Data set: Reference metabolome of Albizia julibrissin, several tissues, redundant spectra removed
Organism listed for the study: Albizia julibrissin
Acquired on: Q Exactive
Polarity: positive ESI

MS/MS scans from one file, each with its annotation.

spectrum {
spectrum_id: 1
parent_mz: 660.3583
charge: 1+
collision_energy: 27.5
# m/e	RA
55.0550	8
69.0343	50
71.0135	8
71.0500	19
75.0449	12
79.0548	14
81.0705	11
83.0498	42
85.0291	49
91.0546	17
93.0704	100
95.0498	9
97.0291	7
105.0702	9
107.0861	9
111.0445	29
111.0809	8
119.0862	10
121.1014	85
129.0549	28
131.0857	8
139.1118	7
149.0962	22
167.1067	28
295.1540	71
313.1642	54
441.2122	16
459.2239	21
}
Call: Ion C32H54NO13+, likely [M+NH4]+ of C32H50O13; structure open.
Peak formulas, by exact mass: m/z 459.2239 C22H35O10+; m/z 441.2122 C22H33O9+; m/z 313.1642 C16H25O6+; m/z 295.1540 C16H23O5+; m/z 167.1067 C10H15O2+; m/z 149.0962 C10H13O+; m/z 139.1118 C9H15O+; m/z 131.0857 C10H11+; m/z 129.0549 C6H9O3+; m/z 121.1014 C9H13+; m/z 119.0862 C9H11+; m/z 111.0809 C7H11O+; m/z 111.0445 C6H7O2+; m/z 107.0861 C8H11+; m/z 105.0702 C8H9+; m/z 97.0291 C5H5O2+; m/z 95.0498 C6H7O+; m/z 93.0704 C7H9+; m/z 91.0546 C7H7+; m/z 85.0291 C4H5O2+; m/z 83.0498 C5H7O+; m/z 81.0705 C6H9+; m/z 79.0548 C6H7+; m/z 75.0449 C3H7O2+; m/z 71.0500 C4H7O+; m/z 71.0135 C3H3O2+; m/z 69.0343 C4H5O+; m/z 55.0550 C4H7+

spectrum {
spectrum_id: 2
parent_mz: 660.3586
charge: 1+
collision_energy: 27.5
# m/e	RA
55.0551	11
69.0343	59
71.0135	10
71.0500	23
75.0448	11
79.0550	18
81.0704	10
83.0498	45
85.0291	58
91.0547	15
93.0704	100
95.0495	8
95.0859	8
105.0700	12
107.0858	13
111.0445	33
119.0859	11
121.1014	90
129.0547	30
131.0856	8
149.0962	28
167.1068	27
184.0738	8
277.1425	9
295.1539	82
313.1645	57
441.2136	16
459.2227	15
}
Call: Ion C32H54NO13+, likely [M+NH4]+ of C32H50O13; structure open.
Peak formulas, by exact mass: m/z 459.2227 C22H35O10+; m/z 441.2136 C22H33O9+; m/z 313.1645 C16H25O6+; m/z 295.1539 C16H23O5+; m/z 167.1068 C10H15O2+; m/z 149.0962 C10H13O+; m/z 131.0856 C10H11+; m/z 129.0547 C6H9O3+; m/z 121.1014 C9H13+; m/z 119.0859 C9H11+; m/z 111.0445 C6H7O2+; m/z 107.0858 C8H11+; m/z 105.0700 C8H9+; m/z 95.0859 C7H11+; m/z 95.0495 C6H7O+; m/z 93.0704 C7H9+; m/z 91.0547 C7H7+; m/z 85.0291 C4H5O2+; m/z 83.0498 C5H7O+; m/z 81.0704 C6H9+; m/z 79.0550 C6H7+; m/z 75.0448 C3H7O2+; m/z 71.0500 C4H7O+; m/z 71.0135 C3H3O2+; m/z 69.0343 C4H5O+; m/z 55.0551 C4H7+

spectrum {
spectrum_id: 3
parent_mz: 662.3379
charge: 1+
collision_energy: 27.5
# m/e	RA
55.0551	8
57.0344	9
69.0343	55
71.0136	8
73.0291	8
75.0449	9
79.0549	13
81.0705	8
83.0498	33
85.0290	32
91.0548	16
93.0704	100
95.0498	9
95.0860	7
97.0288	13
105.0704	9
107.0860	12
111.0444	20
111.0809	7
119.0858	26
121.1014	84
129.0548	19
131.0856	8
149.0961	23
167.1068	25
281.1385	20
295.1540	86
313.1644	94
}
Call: Ion C31H52NO14+, likely [M+NH4]+ of C31H48O14; structure open.
Peak formulas, by exact mass: m/z 313.1644 C16H25O6+; m/z 295.1540 C16H23O5+; m/z 281.1385 C15H21O5+; m/z 167.1068 C10H15O2+; m/z 149.0961 C10H13O+; m/z 131.0856 C10H11+; m/z 129.0548 C6H9O3+; m/z 121.1014 C9H13+; m/z 119.0858 C9H11+; m/z 111.0809 C7H11O+; m/z 111.0444 C6H7O2+; m/z 107.0860 C8H11+; m/z 105.0704 C8H9+; m/z 97.0288 C5H5O2+; m/z 95.0860 C7H11+; m/z 95.0498 C6H7O+; m/z 93.0704 C7H9+; m/z 91.0548 C7H7+; m/z 85.0290 C4H5O2+; m/z 83.0498 C5H7O+; m/z 81.0705 C6H9+; m/z 79.0549 C6H7+; m/z 75.0449 C3H7O2+; m/z 73.0291 C3H5O2+; m/z 71.0136 C3H3O2+; m/z 69.0343 C4H5O+; m/z 57.0344 C3H5O+; m/z 55.0551 C4H7+

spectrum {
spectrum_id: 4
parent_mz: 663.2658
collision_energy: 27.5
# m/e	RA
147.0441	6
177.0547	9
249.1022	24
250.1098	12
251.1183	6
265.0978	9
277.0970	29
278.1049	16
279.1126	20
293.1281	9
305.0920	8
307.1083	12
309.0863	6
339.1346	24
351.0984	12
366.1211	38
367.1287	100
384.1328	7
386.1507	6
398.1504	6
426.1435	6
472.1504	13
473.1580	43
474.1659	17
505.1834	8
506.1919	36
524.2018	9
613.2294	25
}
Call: Unassigned.

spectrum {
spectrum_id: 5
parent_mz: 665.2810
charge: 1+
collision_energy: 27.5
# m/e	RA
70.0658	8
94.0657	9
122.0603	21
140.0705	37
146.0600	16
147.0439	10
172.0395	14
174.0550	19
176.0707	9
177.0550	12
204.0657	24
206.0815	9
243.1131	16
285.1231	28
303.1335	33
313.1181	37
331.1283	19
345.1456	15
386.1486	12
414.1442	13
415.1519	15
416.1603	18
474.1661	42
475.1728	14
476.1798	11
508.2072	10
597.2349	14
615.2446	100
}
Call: Ion C34H41N4O10+, likely [M+H]+ of C34H40N4O10; structure open. Likely class: Tetrapyrroles and derivatives.
Peak formulas, by exact mass: m/z 615.2446 C33H35N4O8+ (CH6O2 lost); m/z 597.2349 C33H33N4O7+ (CH8O3 lost); m/z 508.2072 C27H30N3O7+; m/z 476.1798 C23H28N2O9+•; m/z 475.1728 C23H27N2O9+; m/z 474.1661 C26H24N3O6+; m/z 416.1603 C24H22N3O4+; m/z 415.1519 C24H21N3O4+•; m/z 414.1442 C24H20N3O4+; m/z 386.1486 C20H22N2O6+•; m/z 345.1456 C18H21N2O5+; m/z 331.1283 C17H19N2O5+; m/z 313.1181 C17H17N2O4+; m/z 303.1335 C16H19N2O4+; m/z 285.1231 C16H17N2O3+; m/z 243.1131 C14H15N2O2+; m/z 206.0815 C11H12NO3+; m/z 204.0657 C11H10NO3+; m/z 177.0550 C10H9O3+; m/z 176.0707 C10H10NO2+; m/z 174.0550 C10H8NO2+; m/z 172.0395 C10H6NO2+; m/z 147.0439 C9H7O2+; m/z 146.0600 C9H8NO+; m/z 140.0705 C7H10NO2+; m/z 122.0603 C7H8NO+; m/z 94.0657 C6H8N+; m/z 70.0658 C4H8N+

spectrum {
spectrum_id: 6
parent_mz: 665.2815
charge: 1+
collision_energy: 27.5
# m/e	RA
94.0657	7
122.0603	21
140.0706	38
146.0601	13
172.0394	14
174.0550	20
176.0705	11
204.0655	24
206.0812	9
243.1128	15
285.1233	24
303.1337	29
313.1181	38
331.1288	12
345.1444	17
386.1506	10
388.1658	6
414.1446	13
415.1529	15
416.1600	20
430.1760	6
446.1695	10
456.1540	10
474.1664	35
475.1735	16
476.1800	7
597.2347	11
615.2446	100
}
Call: Ion C34H41N4O10+, likely [M+H]+ of C34H40N4O10; structure open.
Peak formulas, by exact mass: m/z 615.2446 C33H35N4O8+ (CH6O2 lost); m/z 597.2347 C33H33N4O7+ (CH8O3 lost); m/z 475.1735 C26H25N3O6+•; m/z 474.1664 C26H24N3O6+; m/z 456.1540 C23H24N2O8+•; m/z 430.1760 C25H24N3O4+; m/z 416.1600 C24H22N3O4+; m/z 415.1529 C24H21N3O4+•; m/z 414.1446 C24H20N3O4+; m/z 388.1658 C23H22N3O3+; m/z 386.1506 C23H20N3O3+; m/z 345.1444 C18H21N2O5+; m/z 331.1288 C17H19N2O5+; m/z 313.1181 C17H17N2O4+; m/z 303.1337 C16H19N2O4+; m/z 285.1233 C16H17N2O3+; m/z 243.1128 C14H15N2O2+; m/z 206.0812 C11H12NO3+; m/z 204.0655 C11H10NO3+; m/z 176.0705 C10H10NO2+; m/z 174.0550 C10H8NO2+; m/z 172.0394 C10H6NO2+; m/z 146.0601 C9H8NO+; m/z 140.0706 C7H10NO2+; m/z 122.0603 C7H8NO+; m/z 94.0657 C6H8N+

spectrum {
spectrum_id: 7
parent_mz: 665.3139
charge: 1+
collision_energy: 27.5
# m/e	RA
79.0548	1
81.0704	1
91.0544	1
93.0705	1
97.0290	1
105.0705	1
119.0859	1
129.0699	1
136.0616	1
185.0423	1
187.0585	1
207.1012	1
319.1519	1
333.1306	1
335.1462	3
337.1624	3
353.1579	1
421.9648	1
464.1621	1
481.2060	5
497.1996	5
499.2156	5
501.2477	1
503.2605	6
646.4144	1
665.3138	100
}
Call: Ion C32H50NaO13+, likely [M+Na]+ of C32H50O13; structure open.
Peak formulas, by exact mass: m/z 665.3138 C32H50NaO13+ (precursor); m/z 503.2605 C26H40NaO8+; m/z 501.2477 C26H38NaO8+; m/z 499.2156 C22H36NaO11+; m/z 497.1996 C22H34NaO11+; m/z 353.1579 C16H26NaO7+; m/z 337.1624 C16H26NaO6+; m/z 335.1462 C16H24NaO6+; m/z 333.1306 C16H22NaO6+; m/z 319.1519 C16H24NaO5+; m/z 207.1012 C12H15O3+; m/z 187.0585 C6H12NaO5+; m/z 185.0423 C6H10NaO5+; m/z 129.0699 C10H9+; m/z 119.0859 C9H11+; m/z 105.0705 C8H9+; m/z 97.0290 C5H5O2+; m/z 93.0705 C7H9+; m/z 91.0544 C7H7+; m/z 81.0704 C6H9+; m/z 79.0548 C6H7+

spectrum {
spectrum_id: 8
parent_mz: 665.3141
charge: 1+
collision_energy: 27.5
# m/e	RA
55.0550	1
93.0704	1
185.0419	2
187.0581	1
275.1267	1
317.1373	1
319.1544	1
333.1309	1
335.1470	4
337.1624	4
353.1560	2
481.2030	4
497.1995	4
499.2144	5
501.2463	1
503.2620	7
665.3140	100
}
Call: Ion C32H50NaO13+, likely [M+Na]+ of C32H50O13; structure open.
Peak formulas, by exact mass: m/z 665.3140 C32H50NaO13+ (precursor); m/z 503.2620 C26H40NaO8+; m/z 501.2463 C26H38NaO8+; m/z 499.2144 C22H36NaO11+; m/z 497.1995 C22H34NaO11+; m/z 337.1624 C16H26NaO6+; m/z 335.1470 C16H24NaO6+; m/z 333.1309 C16H22NaO6+; m/z 319.1544 C18H23O5+; m/z 187.0581 C6H12NaO5+; m/z 185.0419 C6H10NaO5+; m/z 93.0704 C7H9+; m/z 55.0550 C4H7+

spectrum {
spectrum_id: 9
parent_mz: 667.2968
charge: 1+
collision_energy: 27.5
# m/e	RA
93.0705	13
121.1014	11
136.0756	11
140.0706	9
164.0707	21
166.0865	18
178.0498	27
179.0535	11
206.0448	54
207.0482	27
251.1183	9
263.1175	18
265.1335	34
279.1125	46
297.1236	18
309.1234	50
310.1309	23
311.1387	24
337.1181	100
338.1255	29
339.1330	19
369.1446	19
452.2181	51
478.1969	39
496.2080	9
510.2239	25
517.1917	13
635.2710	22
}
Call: Ion C34H43N4O10+, likely [M+H]+ of C34H42N4O10; structure open.
Possible structures for C34H42N4O10 [M+H]+ (probability): COC(=O)C1C(=O)C2=C(C)C(CC3NC(=O)C(C)=C3CCO)=NC2C1c1[nH]c(CC2NC(=O)C(C(O)CO)=C2C)c(C)c1CCC(=O)O (0.15); not listed (0.85)
Peak formulas, by exact mass: m/z 635.2710 C33H39N4O9+ (CH4O lost); m/z 517.1917 C24H29N4O9+; m/z 510.2239 C27H32N3O7+; m/z 496.2080 C26H30N3O7+; m/z 478.1969 C26H28N3O6+; m/z 452.2181 C25H30N3O5+; m/z 369.1446 C20H21N2O5+; m/z 338.1255 C19H18N2O4+•; m/z 337.1181 C19H17N2O4+; m/z 311.1387 C18H19N2O3+; m/z 310.1309 C18H18N2O3+•; m/z 309.1234 C18H17N2O3+; m/z 297.1236 C17H17N2O3+; m/z 279.1125 C17H15N2O2+; m/z 265.1335 C17H17N2O+; m/z 263.1175 C17H15N2O+; m/z 251.1183 C16H15N2O+; m/z 206.0448 C10H8NO4+; m/z 178.0498 C9H8NO3+; m/z 166.0865 C9H12NO2+; m/z 164.0707 C9H10NO2+; m/z 140.0706 C7H10NO2+; m/z 136.0756 C8H10NO+; m/z 121.1014 C9H13+; m/z 93.0705 C7H9+

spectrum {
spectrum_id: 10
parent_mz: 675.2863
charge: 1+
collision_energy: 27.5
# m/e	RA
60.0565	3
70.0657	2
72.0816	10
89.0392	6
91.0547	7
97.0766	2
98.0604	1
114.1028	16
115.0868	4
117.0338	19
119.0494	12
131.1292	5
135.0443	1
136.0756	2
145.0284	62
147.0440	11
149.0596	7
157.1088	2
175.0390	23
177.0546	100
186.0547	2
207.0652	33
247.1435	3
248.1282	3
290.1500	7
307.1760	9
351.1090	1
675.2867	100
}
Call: Composition C32H43N4O12+; not identified further.
Peak formulas, by exact mass: m/z 675.2867 C32H43N4O12+ (precursor); m/z 290.1500 C15H20N3O3+; m/z 207.0652 C11H11O4+; m/z 177.0546 C10H9O3+; m/z 175.0390 C10H7O3+; m/z 149.0596 C9H9O2+; m/z 147.0440 C9H7O2+; m/z 145.0284 C9H5O2+; m/z 131.1292 C5H15N4+; m/z 119.0494 C8H7O+; m/z 117.0338 C8H5O+; m/z 114.1028 C5H12N3+; m/z 91.0547 C7H7+; m/z 89.0392 C7H5+; m/z 72.0816 C4H10N+

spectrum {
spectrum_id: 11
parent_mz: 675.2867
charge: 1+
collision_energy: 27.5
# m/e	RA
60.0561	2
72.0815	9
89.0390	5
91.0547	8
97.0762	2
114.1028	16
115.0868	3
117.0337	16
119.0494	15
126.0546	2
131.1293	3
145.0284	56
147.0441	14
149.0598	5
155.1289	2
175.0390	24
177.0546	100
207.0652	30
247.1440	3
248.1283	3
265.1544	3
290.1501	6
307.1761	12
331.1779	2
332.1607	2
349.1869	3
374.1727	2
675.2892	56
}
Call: Composition C32H43N4O12+; not identified further.
Peak formulas, by exact mass: m/z 675.2892 C32H43N4O12+ (precursor); m/z 290.1501 C15H20N3O3+; m/z 207.0652 C11H11O4+; m/z 177.0546 C10H9O3+; m/z 175.0390 C10H7O3+; m/z 149.0598 C9H9O2+; m/z 147.0441 C9H7O2+; m/z 145.0284 C9H5O2+; m/z 119.0494 C8H7O+; m/z 117.0337 C8H5O+; m/z 114.1028 C5H12N3+; m/z 91.0547 C7H7+; m/z 89.0390 C7H5+; m/z 72.0815 C4H10N+

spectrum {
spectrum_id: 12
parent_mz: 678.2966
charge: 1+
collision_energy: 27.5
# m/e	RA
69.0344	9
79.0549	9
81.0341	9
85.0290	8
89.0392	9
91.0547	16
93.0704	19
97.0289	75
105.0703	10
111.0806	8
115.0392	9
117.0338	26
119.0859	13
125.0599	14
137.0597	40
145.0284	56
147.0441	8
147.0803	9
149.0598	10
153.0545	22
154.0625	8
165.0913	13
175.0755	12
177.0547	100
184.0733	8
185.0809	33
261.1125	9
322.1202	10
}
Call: Tentative composition C30H48NO16+.
Peak formulas, by exact mass: m/z 261.1125 C15H17O4+; m/z 185.0809 C9H13O4+; m/z 177.0547 C10H9O3+; m/z 175.0755 C11H11O2+; m/z 165.0913 C10H13O2+; m/z 153.0545 C8H9O3+; m/z 149.0598 C9H9O2+; m/z 147.0803 C10H11O+; m/z 147.0441 C9H7O2+; m/z 145.0284 C9H5O2+; m/z 137.0597 C8H9O2+; m/z 125.0599 C7H9O2+; m/z 119.0859 C9H11+; m/z 117.0338 C8H5O+; m/z 115.0392 C5H7O3+; m/z 111.0806 C7H11O+; m/z 105.0703 C8H9+; m/z 97.0289 C5H5O2+; m/z 93.0704 C7H9+; m/z 91.0547 C7H7+; m/z 89.0392 C7H5+; m/z 85.0290 C4H5O2+; m/z 81.0341 C5H5O+; m/z 79.0549 C6H7+; m/z 69.0344 C4H5O+

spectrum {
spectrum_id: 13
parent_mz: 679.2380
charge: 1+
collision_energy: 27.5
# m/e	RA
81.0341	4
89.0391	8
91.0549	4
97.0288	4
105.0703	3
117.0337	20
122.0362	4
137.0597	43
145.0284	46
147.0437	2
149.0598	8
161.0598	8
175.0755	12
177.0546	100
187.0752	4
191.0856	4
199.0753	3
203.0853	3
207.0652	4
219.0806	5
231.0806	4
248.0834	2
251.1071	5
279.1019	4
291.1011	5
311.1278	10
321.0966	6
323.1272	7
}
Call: Composition C36H39O13+; not identified further.
Peak formulas, by exact mass: m/z 323.1272 C20H19O4+; m/z 321.0966 C16H17O7+; m/z 311.1278 C19H19O4+; m/z 291.1011 C19H15O3+; m/z 279.1019 C18H15O3+; m/z 251.1071 C17H15O2+; m/z 219.0806 C16H11O+; m/z 207.0652 C11H11O4+; m/z 191.0856 C15H11+; m/z 187.0752 C12H11O2+; m/z 177.0546 C10H9O3+; m/z 175.0755 C11H11O2+; m/z 161.0598 C10H9O2+; m/z 149.0598 C9H9O2+; m/z 145.0284 C9H5O2+; m/z 137.0597 C8H9O2+; m/z 117.0337 C8H5O+; m/z 97.0288 C5H5O2+; m/z 89.0391 C7H5+; m/z 81.0341 C5H5O+

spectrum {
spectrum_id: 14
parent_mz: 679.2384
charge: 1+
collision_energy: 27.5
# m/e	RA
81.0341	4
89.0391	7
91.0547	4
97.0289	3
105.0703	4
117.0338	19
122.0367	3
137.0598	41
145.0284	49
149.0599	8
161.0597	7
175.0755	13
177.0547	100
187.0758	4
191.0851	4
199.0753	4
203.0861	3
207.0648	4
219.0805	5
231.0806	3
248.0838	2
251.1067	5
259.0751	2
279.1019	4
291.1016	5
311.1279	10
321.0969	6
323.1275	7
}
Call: Composition C36H39O13+; not identified further.
Peak formulas, by exact mass: m/z 323.1275 C20H19O4+; m/z 321.0969 C16H17O7+; m/z 311.1279 C19H19O4+; m/z 291.1016 C19H15O3+; m/z 251.1067 C17H15O2+; m/z 219.0805 C16H11O+; m/z 177.0547 C10H9O3+; m/z 175.0755 C11H11O2+; m/z 161.0597 C10H9O2+; m/z 149.0599 C9H9O2+; m/z 145.0284 C9H5O2+; m/z 137.0598 C8H9O2+; m/z 117.0338 C8H5O+; m/z 89.0391 C7H5+

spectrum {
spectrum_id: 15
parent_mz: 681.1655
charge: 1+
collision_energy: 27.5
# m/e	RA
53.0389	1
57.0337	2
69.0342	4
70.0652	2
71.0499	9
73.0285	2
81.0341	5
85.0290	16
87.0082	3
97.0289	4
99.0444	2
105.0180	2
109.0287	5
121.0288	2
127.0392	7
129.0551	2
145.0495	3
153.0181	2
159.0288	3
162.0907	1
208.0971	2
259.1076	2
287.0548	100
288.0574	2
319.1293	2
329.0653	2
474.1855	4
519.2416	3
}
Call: Ion C30H33O18+, likely [M+H]+ of C30H32O18; structure open.
Possible structures for C30H32O18 [M+H]+ (probability): CC1OC(Oc2cc(O)c3c(=O)c(OC4OC(COC(=O)CC(=O)O)C(O)C(O)C4O)c(-c4ccc(O)cc4)oc3c2)C(O)C(O)C1O (in silico) (0.17); Kaempferol 3-(6G-malonylneohesperidoside), CC1OC(OC2C(Oc3c(-c4ccc(O)cc4)oc4cc(O)cc(O)c4c3=O)OC(COC(=O)CC(=O)O)C(O)C2O)C(O)C(O)C1O (0.10); not listed (0.73)
Peak formulas, by exact mass: m/z 287.0548 C15H11O6+; m/z 127.0392 C6H7O3+; m/z 109.0287 C6H5O2+; m/z 85.0290 C4H5O2+; m/z 81.0341 C5H5O+; m/z 71.0499 C4H7O+

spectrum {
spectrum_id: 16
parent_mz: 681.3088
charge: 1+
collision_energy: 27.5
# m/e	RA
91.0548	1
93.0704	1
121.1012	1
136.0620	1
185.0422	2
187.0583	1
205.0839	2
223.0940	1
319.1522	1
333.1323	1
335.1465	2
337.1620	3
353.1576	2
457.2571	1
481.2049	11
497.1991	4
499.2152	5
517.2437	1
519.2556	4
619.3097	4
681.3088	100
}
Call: Ion C32H50NaO14+, likely [M+Na]+ of C32H50O14; structure open.
Peak formulas, by exact mass: m/z 681.3088 C32H50NaO14+ (precursor); m/z 619.3097 C31H48NaO11+ (CH2O3 lost); m/z 519.2556 C26H40NaO9+; m/z 499.2152 C22H36NaO11+; m/z 497.1991 C22H34NaO11+; m/z 481.2049 C22H34NaO10+; m/z 457.2571 C25H38NaO6+; m/z 353.1576 C16H26NaO7+; m/z 337.1620 C16H26NaO6+; m/z 335.1465 C16H24NaO6+; m/z 319.1522 C16H24NaO5+; m/z 223.0940 C10H16NaO4+; m/z 205.0839 C10H14NaO3+; m/z 187.0583 C6H12NaO5+; m/z 185.0422 C6H10NaO5+; m/z 121.1012 C9H13+; m/z 93.0704 C7H9+; m/z 91.0548 C7H7+

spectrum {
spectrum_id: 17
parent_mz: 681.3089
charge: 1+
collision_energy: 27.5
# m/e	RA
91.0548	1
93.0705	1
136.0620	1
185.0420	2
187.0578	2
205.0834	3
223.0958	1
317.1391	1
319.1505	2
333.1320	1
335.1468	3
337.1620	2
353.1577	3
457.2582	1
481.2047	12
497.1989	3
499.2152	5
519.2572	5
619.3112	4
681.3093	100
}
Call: Ion C32H50NaO14+, likely [M+Na]+ of C32H50O14; structure open.
Peak formulas, by exact mass: m/z 681.3093 C32H50NaO14+ (precursor); m/z 619.3112 C31H48NaO11+ (CH2O3 lost); m/z 519.2572 C26H40NaO9+; m/z 499.2152 C22H36NaO11+; m/z 497.1989 C22H34NaO11+; m/z 481.2047 C22H34NaO10+; m/z 457.2582 C27H37O6+; m/z 353.1577 C16H26NaO7+; m/z 337.1620 C16H26NaO6+; m/z 335.1468 C16H24NaO6+; m/z 333.1320 C16H22NaO6+; m/z 317.1391 C18H21O5+; m/z 223.0958 C12H15O4+; m/z 205.0834 C10H14NaO3+; m/z 187.0578 C6H12NaO5+; m/z 185.0420 C6H10NaO5+; m/z 93.0705 C7H9+; m/z 91.0548 C7H7+

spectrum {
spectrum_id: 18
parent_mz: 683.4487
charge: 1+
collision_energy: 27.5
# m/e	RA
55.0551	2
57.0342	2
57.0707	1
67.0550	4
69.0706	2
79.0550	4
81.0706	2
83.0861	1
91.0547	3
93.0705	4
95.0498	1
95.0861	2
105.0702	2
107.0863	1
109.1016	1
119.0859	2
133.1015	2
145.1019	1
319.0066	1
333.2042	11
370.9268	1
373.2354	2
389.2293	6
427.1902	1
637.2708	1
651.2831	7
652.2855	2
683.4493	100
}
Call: Ion C39H64NaO8+, likely [M+Na]+ of C39H64O8; structure open.
Peak formulas, by exact mass: m/z 683.4493 C39H64NaO8+ (precursor); m/z 389.2293 C21H34NaO5+; m/z 373.2354 C21H34NaO4+; m/z 333.2042 C18H30NaO4+; m/z 145.1019 C11H13+; m/z 133.1015 C10H13+; m/z 119.0859 C9H11+; m/z 109.1016 C8H13+; m/z 107.0863 C8H11+; m/z 105.0702 C8H9+; m/z 95.0861 C7H11+; m/z 95.0498 C6H7O+; m/z 93.0705 C7H9+; m/z 91.0547 C7H7+; m/z 83.0861 C6H11+; m/z 81.0706 C6H9+; m/z 79.0550 C6H7+; m/z 69.0706 C5H9+; m/z 67.0550 C5H7+; m/z 57.0707 C4H9+; m/z 57.0342 C3H5O+; m/z 55.0551 C4H7+

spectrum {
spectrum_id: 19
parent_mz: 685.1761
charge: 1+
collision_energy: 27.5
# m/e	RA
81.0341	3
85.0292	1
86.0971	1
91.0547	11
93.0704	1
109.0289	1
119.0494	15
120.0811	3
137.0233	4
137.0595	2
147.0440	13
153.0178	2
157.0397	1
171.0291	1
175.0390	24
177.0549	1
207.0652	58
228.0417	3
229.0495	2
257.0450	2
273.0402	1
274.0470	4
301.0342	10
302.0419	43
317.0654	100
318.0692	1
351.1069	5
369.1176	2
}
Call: Composition C33H33O16+; not identified further.
Peak formulas, by exact mass: m/z 351.1069 C17H19O8+; m/z 317.0654 C16H13O7+; m/z 302.0419 C15H10O7+•; m/z 301.0342 C15H9O7+; m/z 207.0652 C11H11O4+; m/z 175.0390 C10H7O3+; m/z 147.0440 C9H7O2+; m/z 137.0233 C7H5O3+; m/z 119.0494 C8H7O+; m/z 91.0547 C7H7+

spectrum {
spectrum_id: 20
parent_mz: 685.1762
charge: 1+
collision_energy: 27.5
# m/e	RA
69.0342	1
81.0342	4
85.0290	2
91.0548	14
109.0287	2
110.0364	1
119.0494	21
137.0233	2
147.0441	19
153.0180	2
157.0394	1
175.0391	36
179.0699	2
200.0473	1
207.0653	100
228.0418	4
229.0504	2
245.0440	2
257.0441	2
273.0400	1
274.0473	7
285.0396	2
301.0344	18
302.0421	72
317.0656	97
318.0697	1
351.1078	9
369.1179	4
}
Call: Ion C33H33O16+, likely [M+H]+ of C33H32O16; structure open.
Peak formulas, by exact mass: m/z 369.1179 C17H21O9+; m/z 351.1078 C17H19O8+; m/z 317.0656 C16H13O7+; m/z 302.0421 C15H10O7+•; m/z 301.0344 C15H9O7+; m/z 207.0653 C11H11O4+; m/z 175.0391 C10H7O3+; m/z 147.0441 C9H7O2+; m/z 119.0494 C8H7O+; m/z 91.0548 C7H7+
